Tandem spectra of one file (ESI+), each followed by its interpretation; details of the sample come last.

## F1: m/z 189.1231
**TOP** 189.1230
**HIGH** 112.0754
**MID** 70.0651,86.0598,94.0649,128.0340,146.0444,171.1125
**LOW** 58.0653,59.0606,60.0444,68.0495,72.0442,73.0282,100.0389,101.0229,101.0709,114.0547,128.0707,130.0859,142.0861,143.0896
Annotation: Fragment formulas: 171.1125 C8H15N2O2+, 114.0547 C5H8NO2+, 112.0754 C6H10NO+, 94.0649 C6H8N+, 86.0598 C4H8NO+, 70.0651 C4H8N+. Ion C8H17N2O3+, likely [M+H]+ of C8H16N2O3; structure open. Estimated probability 0.82. Retention time: 113 s.

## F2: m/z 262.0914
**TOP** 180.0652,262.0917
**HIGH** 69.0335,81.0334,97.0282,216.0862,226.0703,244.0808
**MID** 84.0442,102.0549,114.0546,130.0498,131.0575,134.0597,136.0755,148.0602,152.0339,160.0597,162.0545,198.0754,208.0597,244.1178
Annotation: The ion is C10H16NO7+. Estimated probability 0.94. Retention time: 114 s.

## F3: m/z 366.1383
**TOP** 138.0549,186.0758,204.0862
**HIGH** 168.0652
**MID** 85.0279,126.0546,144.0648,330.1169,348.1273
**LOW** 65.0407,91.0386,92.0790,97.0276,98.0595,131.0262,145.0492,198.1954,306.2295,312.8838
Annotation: [M+H-H2O]+ of C14H25NO11: Gal.beta.1-4GlcNAc, CC(=O)NC1C(O)OC(CO)C(OC2OC(CO)C(O)C(O)C2O)C1O, or an isomer much like it. Class: Organooxygen compounds. Estimated probability 0.97. Retention time: 114 s.
Candidates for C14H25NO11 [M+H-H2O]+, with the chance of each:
  Glycan Lacto-N-biose, CC(=O)NC1C(O)OC(CO)C(O)C1OC1OC(CO)C(O)C(O)C1O, p=0.06
  Gal.beta.1-4GlcNAc, CC(=O)NC1C(O)OC(CO)C(OC2OC(CO)C(O)C(O)C2O)C1O, p=0.04
  something else, p=0.90

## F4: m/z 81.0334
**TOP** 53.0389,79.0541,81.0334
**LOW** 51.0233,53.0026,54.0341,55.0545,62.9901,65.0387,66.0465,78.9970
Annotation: The ion is C5H5O+. Estimated probability 0.97. Retention time: 116 s.

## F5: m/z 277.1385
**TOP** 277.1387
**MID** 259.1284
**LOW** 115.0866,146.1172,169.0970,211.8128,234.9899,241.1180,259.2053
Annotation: Best ion formula, uncertain: C11H21N2O6+. Estimated probability 0.83. Retention time: 116 s.
Candidates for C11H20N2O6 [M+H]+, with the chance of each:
  O=CC(NCC1CCC(=O)N1)C(O)C(O)C(O)CO, p=0.20
  something else, p=0.80

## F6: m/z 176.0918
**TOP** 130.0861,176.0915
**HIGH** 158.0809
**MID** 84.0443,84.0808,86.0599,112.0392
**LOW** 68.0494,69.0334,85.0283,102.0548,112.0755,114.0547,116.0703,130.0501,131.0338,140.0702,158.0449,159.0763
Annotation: Peaks explained: 158.0809 C7H12NO3+, 130.0861 C6H12NO2+, 86.0599 C4H8NO+, 84.0443 C4H6NO+. The ion is C7H14NO4+. Class: Carboxylic acids and derivatives. Estimated probability 1.00. Retention time: 116 s.

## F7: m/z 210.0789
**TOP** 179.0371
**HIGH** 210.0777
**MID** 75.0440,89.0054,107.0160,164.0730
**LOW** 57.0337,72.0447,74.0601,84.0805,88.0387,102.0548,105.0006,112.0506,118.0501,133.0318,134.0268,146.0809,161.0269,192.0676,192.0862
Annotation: The ion is C7H16NO4S+. Class: Carboxylic acids and derivatives. Estimated probability 1.00. Retention time: 118 s.

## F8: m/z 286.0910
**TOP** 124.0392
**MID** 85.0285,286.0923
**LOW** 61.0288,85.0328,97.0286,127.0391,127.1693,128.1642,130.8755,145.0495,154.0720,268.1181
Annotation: Fragments: 145.0495 C6H9O4+, 124.0392 C6H6NO2+, 85.0285 C4H5O2+. The ion is C12H16NO7+. Estimated probability 1.00. Retention time: 118 s.
Candidates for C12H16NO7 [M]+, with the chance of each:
  N-Glucosylnicotinate, O=C(O)c1ccc[n+](C2OC(CO)C(O)C(O)C2O)c1, p=0.42
  something else, p=0.58

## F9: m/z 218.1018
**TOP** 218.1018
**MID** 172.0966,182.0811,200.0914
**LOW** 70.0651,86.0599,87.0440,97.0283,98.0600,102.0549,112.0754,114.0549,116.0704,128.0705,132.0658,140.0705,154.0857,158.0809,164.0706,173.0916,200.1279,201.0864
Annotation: Fragment formulas: 200.0914 C9H14NO4+, 182.0811 C9H12NO3+, 172.0966 C8H14NO3+, 128.0705 C6H10NO2+, 98.0600 C5H8NO+, 86.0599 C4H8NO+. The ion is C9H16NO5+. Class: Carboxylic acids and derivatives. Estimated probability 1.00. Retention time: 119 s.

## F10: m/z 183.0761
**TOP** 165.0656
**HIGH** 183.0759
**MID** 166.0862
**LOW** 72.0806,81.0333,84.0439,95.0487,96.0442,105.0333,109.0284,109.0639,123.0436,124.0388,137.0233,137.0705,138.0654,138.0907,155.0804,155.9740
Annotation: The ion is C8H11N2O3+. Estimated probability 1.00. Retention time: 119 s.

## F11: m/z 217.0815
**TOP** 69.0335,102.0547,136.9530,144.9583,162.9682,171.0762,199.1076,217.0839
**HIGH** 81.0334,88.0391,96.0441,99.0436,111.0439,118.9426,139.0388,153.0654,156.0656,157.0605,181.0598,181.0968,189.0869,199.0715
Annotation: Fragments: 102.0547 C4H8NO2+, 69.0335 C4H5O+. The ion is C8H13N2O5+. Class: Carboxylic acids and derivatives. Estimated probability 0.95. Retention time: 120 s.

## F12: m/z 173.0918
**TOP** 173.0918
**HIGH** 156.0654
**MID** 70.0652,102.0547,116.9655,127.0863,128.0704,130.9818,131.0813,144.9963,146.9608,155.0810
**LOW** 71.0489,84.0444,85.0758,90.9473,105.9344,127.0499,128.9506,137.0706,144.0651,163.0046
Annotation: The ion is C7H13N2O3+. Estimated probability 0.99. Retention time: 122 s.

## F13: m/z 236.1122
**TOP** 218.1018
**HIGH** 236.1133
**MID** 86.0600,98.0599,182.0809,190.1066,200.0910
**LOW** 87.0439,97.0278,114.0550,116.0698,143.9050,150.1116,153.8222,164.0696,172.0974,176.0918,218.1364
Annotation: Ion C9H18NO6+, likely [M+H]+ of C9H17NO6; structure open. Class: Carboxylic acids and derivatives. Estimated probability 0.96. Retention time: 123 s.

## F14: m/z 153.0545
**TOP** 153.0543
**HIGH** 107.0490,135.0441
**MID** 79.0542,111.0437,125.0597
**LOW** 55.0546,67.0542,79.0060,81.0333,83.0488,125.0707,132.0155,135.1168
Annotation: Peaks explained: 135.0441 C8H7O2+, 125.0597 C7H9O2+, 111.0437 C6H7O2+, 107.0490 C7H7O+. Ion C8H9O3+, likely [M+H]+ of C8H8O3; structure open. Estimated probability 0.93. Retention time: 126 s.

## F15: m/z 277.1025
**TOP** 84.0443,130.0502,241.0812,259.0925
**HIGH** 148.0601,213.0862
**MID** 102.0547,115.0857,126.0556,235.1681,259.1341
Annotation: Main product ions: 259.0925 C10H15N2O6+, 84.0443 C4H6NO+. Ion C10H17N2O7+, likely [M+H]+ of C10H16N2O7; structure open. Class: Carboxylic acids and derivatives. Estimated probability 0.92. Retention time: 127 s.
Candidates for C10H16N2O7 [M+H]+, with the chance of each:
  Glu-glu, NC(CCC(=O)O)C(=O)NC(CCC(=O)O)C(=O)O, p=0.19
  .gamma.-Glutamyl-L-glutamic Acid, NC(CCC(=O)NC(CCC(=O)O)C(=O)O)C(=O)O, p=0.04
  something else, p=0.77

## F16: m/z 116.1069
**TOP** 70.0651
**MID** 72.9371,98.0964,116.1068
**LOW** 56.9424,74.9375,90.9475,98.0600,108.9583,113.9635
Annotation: The ion is C6H14NO+. Estimated probability 1.00. Retention time: 130 s.

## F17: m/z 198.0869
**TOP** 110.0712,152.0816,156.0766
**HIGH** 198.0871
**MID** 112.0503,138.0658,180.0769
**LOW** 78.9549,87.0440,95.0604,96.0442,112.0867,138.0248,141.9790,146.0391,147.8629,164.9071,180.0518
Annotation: N-Acetylhistidine, C8H11N3O3, [M+H]+, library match (level 2). SMILES CC(=O)NC(Cc1cnc[nH]1)C(=O)O A positional isomer or stereoisomer could give the same spectrum. Belongs to Carboxylic acids and derivatives. Retention time: 134 s.

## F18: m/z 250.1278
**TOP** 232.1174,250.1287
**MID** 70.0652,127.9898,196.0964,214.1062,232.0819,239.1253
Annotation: Fragment formulas: 232.1174 C10H18NO5+, 214.1062 C10H16NO4+, 70.0652 C4H8N+. Ion C10H20NO6+, likely [M+H]+ of C10H19NO6; structure open. Estimated probability 0.93. Retention time: 135 s.
Candidates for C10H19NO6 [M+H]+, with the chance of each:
  O=C(O)CCCCNCC1(O)OCC(O)C1O, p=0.22
  O=C(O)CCCCNCC(=O)C(O)C(O)CO (in silico), p=0.07
  something else, p=0.71

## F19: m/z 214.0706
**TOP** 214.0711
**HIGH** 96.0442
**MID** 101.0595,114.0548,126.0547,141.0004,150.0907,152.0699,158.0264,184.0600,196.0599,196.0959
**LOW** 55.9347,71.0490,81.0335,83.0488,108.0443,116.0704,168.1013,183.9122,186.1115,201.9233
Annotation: The ion is C9H12NO5+. Estimated probability 1.00. Retention time: 136 s.

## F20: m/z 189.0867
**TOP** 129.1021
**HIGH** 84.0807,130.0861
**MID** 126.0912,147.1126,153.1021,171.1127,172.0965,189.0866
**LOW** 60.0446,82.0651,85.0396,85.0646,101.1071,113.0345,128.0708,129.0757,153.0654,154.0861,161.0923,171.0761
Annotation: Main product ions: 171.0761 C7H11N2O3+, 130.0861 C6H12NO2+, 113.0345 C4H5N2O2+, 101.1071 C5H13N2+, 84.0807 C5H10N+. The ion is C7H13N2O4+. Estimated probability 0.94. Retention time: 137 s.

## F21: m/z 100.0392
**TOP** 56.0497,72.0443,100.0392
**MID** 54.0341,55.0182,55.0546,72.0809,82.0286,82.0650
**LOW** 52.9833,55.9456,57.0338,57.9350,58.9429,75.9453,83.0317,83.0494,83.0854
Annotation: Ion C4H6NO2+, likely [M+H]+ of C4H5NO2; structure open. Estimated probability 0.94. Retention time: 142 s.
Candidates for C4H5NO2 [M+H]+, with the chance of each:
  Succinimide, O=C1CCC(=O)N1, p=0.33
  5-iminooxolan-2-one, N=C1CCC(=O)O1, p=0.12
  something else, p=0.55

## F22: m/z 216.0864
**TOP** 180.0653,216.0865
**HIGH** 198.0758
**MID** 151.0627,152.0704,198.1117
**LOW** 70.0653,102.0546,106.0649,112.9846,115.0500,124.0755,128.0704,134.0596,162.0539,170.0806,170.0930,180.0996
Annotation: Fragment formulas: 198.0758 C9H12NO4+, 180.0653 C9H10NO3+, 152.0704 C8H10NO2+, 134.0596 C8H8NO+. Ion C9H14NO5+, likely [M+H]+ of C9H13NO5; structure open. Estimated probability 0.88. Retention time: 144 s.
Candidates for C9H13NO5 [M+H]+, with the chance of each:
  2,4,5,6-tetrakis(hydroxymethyl)pyridin-3-ol, OCc1nc(CO)c(CO)c(CO)c1O, p=0.13
  OCc1cnc(CO)c(O)c1C(O)CO (in silico), p=0.09
  Cc1ncc(CO)c(C(O)C(O)O)c1O (in silico), p=0.05
  something else, p=0.73

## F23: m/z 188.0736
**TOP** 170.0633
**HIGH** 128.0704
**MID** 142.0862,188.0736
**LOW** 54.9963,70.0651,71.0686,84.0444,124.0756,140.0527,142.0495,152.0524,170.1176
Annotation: The ion is C8H14NO2S+. Class: Azoles. Estimated probability 1.00. Retention time: 144 s.

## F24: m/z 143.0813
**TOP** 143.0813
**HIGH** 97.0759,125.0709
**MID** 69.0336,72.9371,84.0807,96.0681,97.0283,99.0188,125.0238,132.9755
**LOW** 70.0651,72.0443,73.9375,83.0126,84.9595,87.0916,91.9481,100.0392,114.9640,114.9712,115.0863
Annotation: Ion C6H11N2O2+, likely [M+H]+ of C6H10N2O2; structure open. Estimated probability 0.83. Retention time: 145 s.

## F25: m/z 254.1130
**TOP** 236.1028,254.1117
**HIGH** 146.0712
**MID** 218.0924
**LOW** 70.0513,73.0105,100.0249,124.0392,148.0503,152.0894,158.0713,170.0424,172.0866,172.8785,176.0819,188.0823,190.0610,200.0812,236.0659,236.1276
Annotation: Fragment formulas: 236.1028 C11H14N3O3+, 218.0924 C11H12N3O2+, 200.0812 C11H10N3O+, 146.0712 C8H8N3+. Ion C11H16N3O4+, likely [M+H]+ of C11H15N3O4; structure open. Estimated probability 0.90. Retention time: 145 s.
Candidates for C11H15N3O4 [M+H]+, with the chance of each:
  6-(pyridin-2-yldiazenyl)hex-5-ene-1,2,3,4-tetrol, OCC(O)C(O)C(O)C=CN=Nc1ccccn1, p=0.16
  OCC(O)C(O)C(O)c1cnc(-c2ccc[nH]2)[nH]1 (in silico), p=0.03
  something else, p=0.81

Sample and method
Organism: Homo sapiens
Run details: material: stool; extract: lyophilized; method: LC-MS/MS positive, data-dependent MS2 setting IE2; treatment: vegan diet
Study: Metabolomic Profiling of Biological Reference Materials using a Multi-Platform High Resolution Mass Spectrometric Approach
